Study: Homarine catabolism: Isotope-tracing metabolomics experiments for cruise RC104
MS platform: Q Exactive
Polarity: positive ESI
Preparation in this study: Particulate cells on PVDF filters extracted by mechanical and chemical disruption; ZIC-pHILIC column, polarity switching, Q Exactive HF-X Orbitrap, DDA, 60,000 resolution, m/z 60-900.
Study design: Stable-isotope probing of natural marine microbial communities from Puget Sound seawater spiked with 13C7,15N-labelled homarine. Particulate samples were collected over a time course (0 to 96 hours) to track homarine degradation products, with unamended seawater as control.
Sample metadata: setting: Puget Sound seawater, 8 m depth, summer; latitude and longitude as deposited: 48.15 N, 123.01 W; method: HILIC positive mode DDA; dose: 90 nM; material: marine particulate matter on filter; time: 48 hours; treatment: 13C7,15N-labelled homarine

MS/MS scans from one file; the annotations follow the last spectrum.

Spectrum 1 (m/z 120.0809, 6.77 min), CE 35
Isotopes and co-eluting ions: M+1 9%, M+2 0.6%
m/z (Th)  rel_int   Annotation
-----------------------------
91.055    14        C7H7+ loss of CH3N
93.070    62        C7H9+ loss of HCN
103.055   188       C8H7+ loss of NH3
120.081   999       precursor
Spectrum 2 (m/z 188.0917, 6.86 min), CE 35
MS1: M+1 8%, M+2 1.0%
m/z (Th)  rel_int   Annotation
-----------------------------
82.066    13        C5H8N+ loss of C3H6O4
86.061    16        C4H8NO+ loss of C4H6O3
88.076    24        C4H10NO+ loss of C4H4O3
92.050    24        C6H6N+ loss of C2H8O4
96.045    13        C5H6NO+ loss of C3H8O3
97.065    8         C6H9O+ loss of C2H5NO3
104.071   8         C4H10NO2+ loss of C4H4O2
108.045   11        C6H6NO+ loss of C2H8O3
110.060   114       C6H8NO+ loss of C2H6O3
111.068   23
113.060   8         C6H9O2+ loss of C2H5NO2
114.055   29        C5H8NO2+ loss of C3H6O2
120.045   9         C7H6NO+ loss of CH8O3
124.076   43        C7H10NO+ loss of CH2O2 + H2O
125.047   12
128.953   10
137.047   12
138.055   20        C7H8NO2+ loss of CH6O2
140.071   136       C7H10NO2+ loss of CH4O2
142.086   99        C7H12NO2+ loss of CH2O2
152.071   190       C8H10NO2+ loss of 2 H2O
170.081   59        C8H12NO3+ loss of H2O
173.068   15
188.092   999       precursor
Spectrum 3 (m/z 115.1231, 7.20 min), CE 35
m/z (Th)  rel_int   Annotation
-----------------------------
55.055    100       C4H7+ loss of C2H8N2
70.066    62        C4H8N+ loss of C2H7N
72.049    40
72.055    118
72.081    931       C4H10N+ loss of C2H5N
98.028    42
98.035    233
98.097    204       C6H12N+ loss of NH3
115.123   999       precursor
Spectrum 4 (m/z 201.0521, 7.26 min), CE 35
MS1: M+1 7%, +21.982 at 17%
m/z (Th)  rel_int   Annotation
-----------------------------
98.985    999       H4O4P+ loss of C5H10O2
127.016   627       C2H8O4P+ loss of C3H6O2
Spectrum 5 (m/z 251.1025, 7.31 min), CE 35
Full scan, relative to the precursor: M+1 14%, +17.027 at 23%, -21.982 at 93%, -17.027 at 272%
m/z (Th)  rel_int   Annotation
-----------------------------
108.045   75        C6H6NO+ loss of C6H9NO3
118.065   210       C8H8N+ loss of C4H7NO4
120.081   57        C8H10N+ loss of C4H5NO4
124.076   56        C7H10NO+ loss of C5H5NO3
125.894   59
133.076   92        C8H9N2+ loss of C4H6O4
134.032   117
135.029   80
135.036   55
144.927   65
146.060   655       C9H8NO+ loss of C3H7NO3
147.092   66        C9H11N2+ loss of C3H4O4
148.075   94        C9H10NO+ loss of C3H5NO3
152.071   79        C8H10NO2+ loss of C4H5NO2
162.079   424       C9H10N2O+•
174.079   84        C10H10N2O+•
175.087   177       C10H11N2O+ loss of C2H4O3
177.066   160       C9H9N2O2+ loss of C3H6O2
187.087   292       C11H11N2O+ loss of CH2O2 + H2O
191.081   330       C10H11N2O2+ loss of C2H4O2
192.089   160       C10H12N2O2+•
205.097   136       C11H13N2O2+ loss of CH2O2
217.977   241
221.092   110       C11H13N2O3+ loss of CH2O
223.107   158       C11H15N2O3+ loss of CO
233.092   147       C12H13N2O3+ loss of H2O
241.987   235
251.103   999       precursor
Spectrum 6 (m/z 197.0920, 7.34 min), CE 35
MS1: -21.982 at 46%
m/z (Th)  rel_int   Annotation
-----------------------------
56.050    107       C3H6N+ loss of C6H7NO3
57.071    8         C4H9+ loss of C5H4N2O3
98.060    8         C5H8NO+ loss of C4H5NO2
108.081   12        C7H10N+ loss of C2H3NO3
110.060   7         C6H8NO+ loss of C3H5NO2
111.044   11        C6H7O2+ loss of C3H6N2O
123.092   11        C7H11N2+ loss of C2H2O3
124.039   31        C6H6NO2+ loss of C3H7NO
132.966   29
135.092   13        C8H11N2+ loss of CH2O3
138.055   52        C7H8NO2+ loss of C2H5NO
138.079   15
148.040   11        C8H6NO2+ loss of CH7NO
149.071   34        C8H9N2O+ loss of CH4O2
150.976   90
151.087   165       C8H11N2O+ loss of CH2O2
161.071   72        C9H9N2O+ loss of 2 H2O
166.049   8         C8H8NO3+ loss of CH5N
168.987   24
169.097   10        C8H13N2O2+ loss of CO
173.992   22
179.081   48        C9H11N2O2+ loss of H2O
180.089   28        C9H12N2O2+•
180.102   14
197.092   999       precursor
Spectrum 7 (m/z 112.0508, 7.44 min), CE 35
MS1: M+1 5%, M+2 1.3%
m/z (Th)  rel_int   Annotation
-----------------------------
69.045    31        C3H5N2+ loss of HNCO
94.040    9         C4H4N3+ loss of H2O
95.024    82        C4H3N2O+ loss of NH3
112.051   999       precursor
Spectrum 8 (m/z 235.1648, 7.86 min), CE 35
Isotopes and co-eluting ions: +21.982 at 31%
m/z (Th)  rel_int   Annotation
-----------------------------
118.086   999       C5H12NO2+ loss of C5H11NO2
Spectrum 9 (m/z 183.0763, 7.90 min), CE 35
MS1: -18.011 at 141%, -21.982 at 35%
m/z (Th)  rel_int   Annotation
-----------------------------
57.034    102       C3H5O+ loss of C5H6N2O2
70.066    82        C4H8N+ loss of C4H3NO3
82.066    41        C5H8N+ loss of C3H3NO3
98.060    630       C5H8NO+ loss of C3H3NO2
110.072   63
111.056   33        C5H7N2O+ loss of C3H4O2
111.092   68        C6H11N2+ loss of C2O3
125.071   35        C6H9N2O+ loss of C2H2O2
136.996   160
137.071   63        C7H9N2O+ loss of CH2O2
138.079   724       C7H10N2O+•
139.087   60        C7H11N2O+ loss of CO2
141.066   198       C6H9N2O2+ loss of C2H2O
155.007   167
155.081   466       C7H11N2O2+ loss of CO
160.012   58
165.066   97        C8H9N2O2+ loss of H2O
166.134   37
178.023   75
183.076   999       precursor
Spectrum 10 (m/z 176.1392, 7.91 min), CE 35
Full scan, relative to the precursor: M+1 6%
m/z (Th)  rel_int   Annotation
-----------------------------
118.086   999       C5H12NO2+ loss of C2H6N2
176.143   49
Spectrum 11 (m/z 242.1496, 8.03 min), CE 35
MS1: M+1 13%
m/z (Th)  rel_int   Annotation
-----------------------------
60.082    298       C3H10N+ loss of C8H10N2O3
98.060    162       C5H8NO+ loss of C6H12N2O2
138.079   92
141.066   51        C6H9N2O2+ loss of C5H11NO
155.081   133       C7H11N2O2+ loss of C4H9NO
183.076   999       C8H11N2O3+ loss of C3H9N
Spectrum 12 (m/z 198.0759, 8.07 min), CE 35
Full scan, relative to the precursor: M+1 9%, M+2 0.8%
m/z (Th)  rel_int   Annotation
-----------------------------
57.034    41        C3H5O+ loss of C6H7NO3
96.045    115       C5H6NO+ loss of C4H6O3
124.039   999       C6H6NO2+ loss of C3H6O2
198.076   527       precursor
Spectrum 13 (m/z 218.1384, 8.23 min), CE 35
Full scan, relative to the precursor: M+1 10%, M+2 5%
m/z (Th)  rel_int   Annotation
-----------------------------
60.082    103       C3H10N+ loss of C7H10O4
71.050    47
81.034    25
99.044    464       C5H7O2+ loss of C5H13NO2
117.055   345       C5H9O3+ loss of C5H11NO
158.117   66        C8H16NO2+ loss of C2H4O2
159.065   512       C7H11O4+ loss of C3H9N
218.139   999       precursor
Spectrum 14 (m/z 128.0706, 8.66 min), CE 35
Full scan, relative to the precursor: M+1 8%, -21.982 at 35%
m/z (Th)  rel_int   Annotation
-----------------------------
82.066    599       C5H8N+ loss of CH2O2
83.074    25
100.076   183       C5H10NO+ loss of CO
128.071   999       precursor
Spectrum 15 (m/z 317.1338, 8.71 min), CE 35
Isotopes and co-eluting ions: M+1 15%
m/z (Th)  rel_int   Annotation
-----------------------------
112.040   14        C5H6NO2+
136.076   10        C8H10NO+ loss of C5H11NO6
138.055   15        C7H8NO2+ loss of C6H13NO5
154.050   14        C7H8NO3+ loss of C6H13NO4
166.050   8         C8H8NO3+ loss of C5H13NO4
166.086   12        C9H12NO2+ loss of C4H9NO5
181.061   21        C8H9N2O3+ loss of C5H12O4
183.077   8         C8H11N2O3+ loss of C5H10O4
191.081   17        C10H11N2O2+ loss of C3H10O5
192.065   8
196.060   9         C9H10NO4+ loss of C4H11NO3
209.092   15        C10H13N2O3+ loss of C3H8O4
215.102   9         C9H15N2O4+ loss of C4H6O3
218.792   30
224.092   9         C11H14NO4+ loss of C2H7NO3
229.082   195       C9H13N2O5+ loss of C4H8O2
253.081   28
255.061   15
258.121   56        C11H18N2O5+•
273.072   55        C10H13N2O7+ loss of C3H8
293.945   9
294.061   14
299.124   14        C13H19N2O6+ loss of H2O
302.110   43
313.106   8
317.134   999       precursor
Spectrum 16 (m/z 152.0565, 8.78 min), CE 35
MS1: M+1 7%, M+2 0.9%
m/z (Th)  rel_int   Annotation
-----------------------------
109.051   7         C4H5N4+ loss of HNCO
110.035   29        C4H4N3O+ loss of CH2N2
128.045   19
134.046   5         C5H4N5+ loss of H2O
135.030   39        C5H3N4O+ loss of NH3
152.057   999       precursor
Spectrum 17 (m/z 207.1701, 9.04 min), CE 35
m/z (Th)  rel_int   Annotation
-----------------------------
72.081    756       C4H10N+ loss of C5H13NO3
90.901    60
100.025   73
102.092   325       C5H12NO+ loss of C4H11NO2
104.072   81        C4H10NO2+ loss of C5H13NO
116.107   999       C6H14NO+ loss of C3H9NO2
118.035   75
120.015   65
139.819   68
143.030   361
146.117   236       C7H16NO2+ loss of C2H7NO
161.041   118
166.047   65
183.946   103
183.964   72
203.928   74
207.170   619       precursor
Spectrum 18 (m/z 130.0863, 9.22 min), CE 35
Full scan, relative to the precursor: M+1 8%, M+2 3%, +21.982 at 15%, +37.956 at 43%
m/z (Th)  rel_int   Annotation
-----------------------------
57.071    62        C4H9+ loss of C2H3NO2
70.066    51
74.097    94        C4H12N+ loss of C2O2
84.045    330       C4H6NO+ loss of C2H6O
84.081    999       C5H10N+ tetrahydropyridinium (piperidine type)
85.029    55
130.086   516       precursor
Spectrum 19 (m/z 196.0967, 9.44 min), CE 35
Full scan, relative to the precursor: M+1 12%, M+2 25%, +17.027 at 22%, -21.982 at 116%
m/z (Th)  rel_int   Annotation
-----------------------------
59.074    35
132.102   42
136.076   666       C8H10NO+ loss of C2H4O2
137.083   30
178.086   35        C10H12NO2+ loss of H2O
196.097   999       precursor
Spectrum 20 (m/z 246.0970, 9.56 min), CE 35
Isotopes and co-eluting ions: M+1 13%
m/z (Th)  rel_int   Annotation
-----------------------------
94.066    24        C6H8N+ loss of C4H8O6
98.060    21        C5H8NO+ loss of C5H8O5
122.060   51        C7H8NO+ loss of C3H8O5
124.076   26        C7H10NO+ loss of C3H6O5
136.076   49        C8H10NO+ loss of C2H6O5
140.070   21        C7H10NO2+ loss of C3H6O4
146.081   43        C6H12NO3+ loss of C4H4O3
150.055   18        C8H8NO2+ loss of C2H8O4
152.071   164       C8H10NO2+ loss of C2H6O4
154.086   65        C8H12NO2+ loss of C2H4O4
164.071   48        C9H10NO2+ loss of CH6O4
168.065   33        C8H10NO3+ loss of C2H6O3
169.073   21        C8H11NO3+•
182.081   81        C9H12NO3+ loss of CH2O2 + H2O
196.973   20
198.076   30        C9H12NO4+ loss of CH4O2
199.913   37
199.959   27
200.092   195       C9H14NO4+ loss of CH2O2
210.076   84        C10H12NO4+ loss of 2 H2O
215.050   82
216.923   27
217.924   134
222.929   33
228.086   25        C10H14NO5+ loss of H2O
231.074   18
240.939   95
246.097   999       precursor
Spectrum 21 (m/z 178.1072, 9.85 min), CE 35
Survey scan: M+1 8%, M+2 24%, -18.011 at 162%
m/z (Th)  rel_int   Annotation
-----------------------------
58.066    38        C3H8N+ loss of C4H8O4
72.081    21        C4H10N+ loss of C3H6O4
83.050    34
88.040    183       C3H6NO2+ loss of C4H10O2
88.076    49
96.081    47        C6H10N+ loss of CH6O4
101.060   58
102.055   94        C4H8NO2+ loss of C3H8O2
114.092   181       C6H12NO+ loss of CH2O2 + H2O
118.086   123       C5H12NO2+ loss of C2H4O2
119.049   28
132.102   425       C6H14NO2+ loss of CH2O2
142.086   104       C7H12NO2+ loss of 2 H2O
160.097   79        C7H14NO3+ loss of H2O
178.107   999       precursor
Spectrum 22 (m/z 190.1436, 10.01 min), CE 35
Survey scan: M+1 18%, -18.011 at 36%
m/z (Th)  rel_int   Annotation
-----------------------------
60.082    80        C3H10N+ loss of C6H10O3
70.066    13        C4H8N+ loss of C5H12O3
85.065    94        C5H9O+ loss of C4H11NO2
98.060    126       C5H8NO+ loss of C4H12O2
116.071   310       C5H10NO2+ loss of C4H10O
131.070   65        C6H11O3+ loss of C3H9N
144.138   115       C8H18NO+ loss of CH2O2
149.023   18
172.097   13
190.144   999       precursor

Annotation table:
1 (120.0809): Ion formula C8H10N+; adduct and structure open. Possibly formed in the source.
2 (188.0917): C8H14NO4+; most likely C8H13NO4 as [M+H]+. No structure assigned.
Chance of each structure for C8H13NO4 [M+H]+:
0.48 COC1=C(N)CC(O)(CO)CC1=O
0.52 none of these
3 (115.1231): Ion formula C6H15N2+; adduct and structure open.
4 (201.0521): C5H14O6P+; most likely C5H13O6P as [M+H]+. No structure assigned.
Chance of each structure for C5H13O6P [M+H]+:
0.39 2,3-dihydroxypropyl ethyl hydrogen phosphate, CCOP(=O)(O)OCC(O)CO
0.19 1,3-dihydroxypropan-2-yl ethyl hydrogen phosphate, CCOP(=O)(O)OC(CO)CO
0.42 none of these
5 (251.1025): Ion formula C12H15N2O4+; adduct and structure open.
6 (197.0920): Ion formula C9H13N2O3+; adduct and structure open. Possibly formed in the source.
7 (112.0508): Ion formula C4H6N3O+; adduct and structure open. Possibly formed in the source. (p = 1.00)
8 (235.1648): Ion formula C10H23N2O4+; adduct and structure open. (p = 0.97)
9 (183.0763): Ion formula C8H11N2O3+; adduct and structure open. (p = 0.98)
10 (176.1392): Ion formula C7H18N3O2+; adduct and structure open.
Chance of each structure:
0.18 3-[bis(2-hydroxyethyl)amino]propanimidamide, N=C(N)CCN(CCO)CCO as [M+H]+
0.04 3-[Bis(2-hydroxyethyl)amino]propanenitrile, N#CCCN(CCO)CCO as [M+NH4]+
0.78 none of these
11 (242.1496): Ion C11H20N3O3+; neutral C11H19N3O3, RDBE 4; structure open.
12 (198.0759): Ion formula C9H12NO4+; adduct and structure open. Possibly formed in the source. (p = 0.99)
13 (218.1384): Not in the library, but it fragments like Carnitine (C[N+](C)(C)CC(O)CC(=O)[O-]) offset by +56.0262 = +C3H4O. Formula C10H19NO4, [M+H]+. The scaffold is a hypothesis.
14 (128.0706): Ion formula C6H10NO2+; adduct and structure open.
15 (317.1338): C13H21N2O7+; most likely C13H20N2O7 as [M+H]+. No structure assigned. Likely class: Carboxylic acids and derivatives. (p = 0.92).
Chance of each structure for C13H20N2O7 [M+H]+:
0.13 COC1=C(NCC(=O)O)CC(O)(CO)CC1=NC=C(O)CO (in silico)
0.04 COC1=C(NC(C)C(=O)O)CC(O)(CO)CC1=NCC(=O)O (in silico)
0.03 COC1=C(NC(CO)C(=O)O)CC(CO)CC1=NCC(=O)O
0.80 none of these
16 (152.0565): guanine, C5H5N5O, [M+H]+, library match (level 2). SMILES N=c1nc(O)c2nc[nH]c2[nH]1
17 (207.1701): Ion formula C9H23N2O3+; adduct and structure open. Another ion of the same compound would help confirm this.
18 (130.0863): Neutral formula C6H11NO2 ([M+H]+); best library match Pipecolic acid, SMILES O=C(O)C1CCCCN1.
19 (196.0967): Ion formula C10H14NO3+; adduct and structure open. (p = 0.98).
Chance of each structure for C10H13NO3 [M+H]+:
0.12 3-(4-hydroxyanilino)butanoic acid, CC(CC(=O)O)Nc1ccc(O)cc1
0.88 none of these
20 (246.0970): C10H16NO6+; most likely C10H15NO6 as [M+H]+. No structure assigned.
Chance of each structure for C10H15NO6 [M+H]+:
0.30 Mycosporine glycine, COC1=C(NCC(=O)O)CC(O)(CO)CC1=O
0.70 none of these
21 (178.1072): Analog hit: a known compound | CC(O)CNC(CO)C(=O)O | [M+H]+ | delta +14.0157 | +CH2. Likely C7H15NO4, observed as [M+H]+. The link is tentative.
22 (190.1436): Ion formula C9H20NO3+; adduct and structure open. (p = 1.00)
